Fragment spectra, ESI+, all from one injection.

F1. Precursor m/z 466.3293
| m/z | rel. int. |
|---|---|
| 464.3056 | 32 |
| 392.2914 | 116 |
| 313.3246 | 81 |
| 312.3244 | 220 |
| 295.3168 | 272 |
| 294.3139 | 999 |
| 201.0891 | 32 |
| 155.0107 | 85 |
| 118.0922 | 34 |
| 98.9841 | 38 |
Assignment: Likely formula C23H48NO6P ([M+H]+, ion C23H49NO6P+). Estimated probability 0.94. It comes off at 435 s.
Fragment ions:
392.2914 C20H43NO4P+
312.3244 C20H42NO+
294.3139 C20H40N+
155.0107 C3H8O5P+
Ranked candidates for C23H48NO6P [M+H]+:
CCCCCCCCC=CCCCCCCCCNCCOP(=O)(O)OCC(O)CO (in silico): 0.09
something else: 0.91

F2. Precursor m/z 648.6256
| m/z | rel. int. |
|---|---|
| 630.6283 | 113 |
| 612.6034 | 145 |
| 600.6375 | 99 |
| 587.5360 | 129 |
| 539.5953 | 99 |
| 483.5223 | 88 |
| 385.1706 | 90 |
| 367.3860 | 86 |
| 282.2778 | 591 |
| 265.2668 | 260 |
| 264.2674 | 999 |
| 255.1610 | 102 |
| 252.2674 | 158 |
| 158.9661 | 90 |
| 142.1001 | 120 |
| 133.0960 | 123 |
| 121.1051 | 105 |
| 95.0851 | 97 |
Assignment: Level 3: Cer 18:1;O2/24:1 | C42H81NO3 | [M+H]+. It comes off at 775 s.
Fragment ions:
612.6034 C42H78NO+
282.2778 C18H36NO+
264.2674 C18H34N+
252.2674 C17H34N+
95.0851 C7H11+

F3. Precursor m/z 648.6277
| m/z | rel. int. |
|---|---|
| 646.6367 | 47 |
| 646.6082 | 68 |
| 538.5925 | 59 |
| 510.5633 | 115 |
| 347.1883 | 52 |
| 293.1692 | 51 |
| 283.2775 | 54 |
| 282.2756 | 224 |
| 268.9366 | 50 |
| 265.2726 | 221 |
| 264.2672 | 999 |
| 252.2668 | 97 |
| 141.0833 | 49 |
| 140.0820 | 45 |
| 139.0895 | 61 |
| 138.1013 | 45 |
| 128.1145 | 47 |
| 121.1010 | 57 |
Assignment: Head-group and chain ions give ceramide: Cer 18:1;O2/24:1, C42H81NO3, [M+H]+. It comes off at 785 s.
Fragment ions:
538.5925 C36H76NO+
264.2672 C18H34N+
252.2668 C17H34N+
121.1010 C9H13+

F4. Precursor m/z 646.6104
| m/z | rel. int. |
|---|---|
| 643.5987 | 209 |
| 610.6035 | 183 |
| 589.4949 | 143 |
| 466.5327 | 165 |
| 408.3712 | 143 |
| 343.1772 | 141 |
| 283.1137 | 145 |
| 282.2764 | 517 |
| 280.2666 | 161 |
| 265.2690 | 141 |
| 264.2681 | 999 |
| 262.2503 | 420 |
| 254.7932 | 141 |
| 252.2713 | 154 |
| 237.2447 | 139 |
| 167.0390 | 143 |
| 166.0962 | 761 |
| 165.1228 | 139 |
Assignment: Fragments are those of a ceramide. Mass fits Cer 42:3;O2, C42H79NO3, as [M+H]+. Only the total of carbons and double bonds is known. It comes off at 635 s.
Fragment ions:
466.5327 C32H68N+
282.2764 C18H36NO+
264.2681 C18H34N+
262.2503 C18H32N+

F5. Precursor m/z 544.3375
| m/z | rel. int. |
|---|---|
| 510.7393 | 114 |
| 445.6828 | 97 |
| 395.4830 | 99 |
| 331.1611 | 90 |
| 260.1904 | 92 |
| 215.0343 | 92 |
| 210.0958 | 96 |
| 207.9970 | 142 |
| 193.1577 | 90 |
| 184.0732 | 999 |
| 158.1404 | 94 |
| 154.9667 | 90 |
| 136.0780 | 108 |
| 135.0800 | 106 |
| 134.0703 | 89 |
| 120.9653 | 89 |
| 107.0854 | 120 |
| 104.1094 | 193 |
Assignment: Ion formula C28H51NO7P+; adduct and structure open. Estimated probability 0.94. It comes off at 346 s.
Fragment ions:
215.0343 C12H7O4+
193.1577 C13H21O+
135.0800 C9H11O+
107.0854 C8H11+

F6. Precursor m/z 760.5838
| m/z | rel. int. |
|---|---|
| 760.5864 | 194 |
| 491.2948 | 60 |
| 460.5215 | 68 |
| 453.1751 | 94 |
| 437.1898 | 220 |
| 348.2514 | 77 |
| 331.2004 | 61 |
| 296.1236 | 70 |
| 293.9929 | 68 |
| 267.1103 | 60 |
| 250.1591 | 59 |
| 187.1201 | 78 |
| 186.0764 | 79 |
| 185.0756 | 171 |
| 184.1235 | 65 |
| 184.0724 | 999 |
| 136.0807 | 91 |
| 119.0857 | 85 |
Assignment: [M+H]+ of PC 34:1, C42H82NO8P (rule-based lipid annotation). It comes off at 362 s.
Fragment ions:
760.5864 C42H83NO8P+ (precursor)
348.2514 C21H34NO3+
331.2004 C17H32O4P+
296.1236 C11H23NO6P+
250.1591 C18H20N+
119.0857 C9H11+

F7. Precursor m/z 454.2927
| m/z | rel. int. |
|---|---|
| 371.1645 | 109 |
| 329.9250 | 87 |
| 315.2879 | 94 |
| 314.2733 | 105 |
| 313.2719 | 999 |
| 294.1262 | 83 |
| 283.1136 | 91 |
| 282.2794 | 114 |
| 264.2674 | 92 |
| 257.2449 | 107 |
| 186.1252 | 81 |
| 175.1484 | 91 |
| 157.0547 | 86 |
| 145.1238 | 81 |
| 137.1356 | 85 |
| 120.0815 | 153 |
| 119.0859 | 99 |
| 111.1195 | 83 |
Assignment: LPE 16:0, C21H44NO7P, [M+H]+; lysophosphatidylethanolamine by its class-specific fragments. Branching and the place of the chain on the backbone are not determined. It comes off at 386 s.
Fragment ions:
315.2879 C19H39O3+
313.2719 C19H37O3+
282.2794 C18H36NO+
264.2674 C18H34N+
257.2449 C16H33O2+
175.1484 C13H19+
120.0815 C8H10N+
119.0859 C9H11+

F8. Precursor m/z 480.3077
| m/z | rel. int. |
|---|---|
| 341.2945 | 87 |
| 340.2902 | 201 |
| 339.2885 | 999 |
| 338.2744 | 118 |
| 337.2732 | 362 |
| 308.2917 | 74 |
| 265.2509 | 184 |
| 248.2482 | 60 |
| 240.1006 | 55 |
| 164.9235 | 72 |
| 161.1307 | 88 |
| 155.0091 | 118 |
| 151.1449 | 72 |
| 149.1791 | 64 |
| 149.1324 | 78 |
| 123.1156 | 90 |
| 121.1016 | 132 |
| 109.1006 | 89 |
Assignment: Fragments are those of a lysophosphatidylethanolamine. Mass fits LPE 18:1, C23H46NO7P, as [M+H]+. It comes off at 382 s.
Fragment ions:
339.2885 C21H39O3+
337.2732 C21H37O3+
308.2917 C20H38NO+
265.2509 C18H33O+
161.1307 C12H17+
155.0091 C3H8O5P+
149.1324 C11H17+
123.1156 C9H15+
121.1016 C9H13+
109.1006 C8H13+

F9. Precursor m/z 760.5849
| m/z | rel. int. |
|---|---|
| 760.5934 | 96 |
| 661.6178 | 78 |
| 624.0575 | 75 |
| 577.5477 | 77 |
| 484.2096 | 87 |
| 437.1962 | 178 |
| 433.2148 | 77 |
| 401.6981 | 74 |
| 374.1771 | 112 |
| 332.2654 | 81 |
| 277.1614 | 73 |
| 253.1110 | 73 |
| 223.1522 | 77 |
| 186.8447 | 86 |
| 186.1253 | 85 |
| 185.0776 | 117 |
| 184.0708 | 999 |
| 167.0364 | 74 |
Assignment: Level 3: PC 34:1 | C42H82NO8P | [M+H]+. It comes off at 346 s.
Fragment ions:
223.1522 C10H23O5+

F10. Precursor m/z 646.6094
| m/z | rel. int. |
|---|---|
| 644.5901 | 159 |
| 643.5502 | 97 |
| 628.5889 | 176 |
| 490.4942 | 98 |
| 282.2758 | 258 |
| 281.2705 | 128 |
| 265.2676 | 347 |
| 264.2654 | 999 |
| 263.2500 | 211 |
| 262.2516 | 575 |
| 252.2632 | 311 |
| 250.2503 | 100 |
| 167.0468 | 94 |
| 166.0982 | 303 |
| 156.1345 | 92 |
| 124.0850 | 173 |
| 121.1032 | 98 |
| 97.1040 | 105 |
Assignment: [M+H]+ of Cer 42:3;O2, C42H79NO3 (rule-based lipid annotation). It comes off at 634 s.
Fragment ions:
490.4942 C33H64NO+
262.2516 C18H32N+
250.2503 C17H32N+
166.0982 C10H14O2+•

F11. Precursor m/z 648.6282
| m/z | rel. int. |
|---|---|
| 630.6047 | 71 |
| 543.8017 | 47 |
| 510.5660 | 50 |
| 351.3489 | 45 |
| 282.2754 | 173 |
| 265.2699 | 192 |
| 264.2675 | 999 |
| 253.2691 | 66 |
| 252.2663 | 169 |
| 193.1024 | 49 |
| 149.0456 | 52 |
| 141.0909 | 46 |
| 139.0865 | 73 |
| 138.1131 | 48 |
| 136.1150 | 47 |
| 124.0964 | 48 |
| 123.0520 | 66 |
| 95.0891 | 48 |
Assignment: Lipid: Cer 18:1;O2/24:1 (C42H81NO3, [M+H]+). Double-bond positions are not determined. It comes off at 784 s.
Fragment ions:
264.2675 C18H34N+
252.2663 C17H34N+
141.0909 C8H13O2+

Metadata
Species: Homo sapiens
MS platform: maXis
Study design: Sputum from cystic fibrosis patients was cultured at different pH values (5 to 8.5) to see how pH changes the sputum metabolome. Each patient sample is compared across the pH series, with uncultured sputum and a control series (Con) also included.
This injection: material: cystic fibrosis sputum; clinical group: cystic fibrosis; treatment: uncultured sputum
Study: WinCF pH Experiment Dec 2015
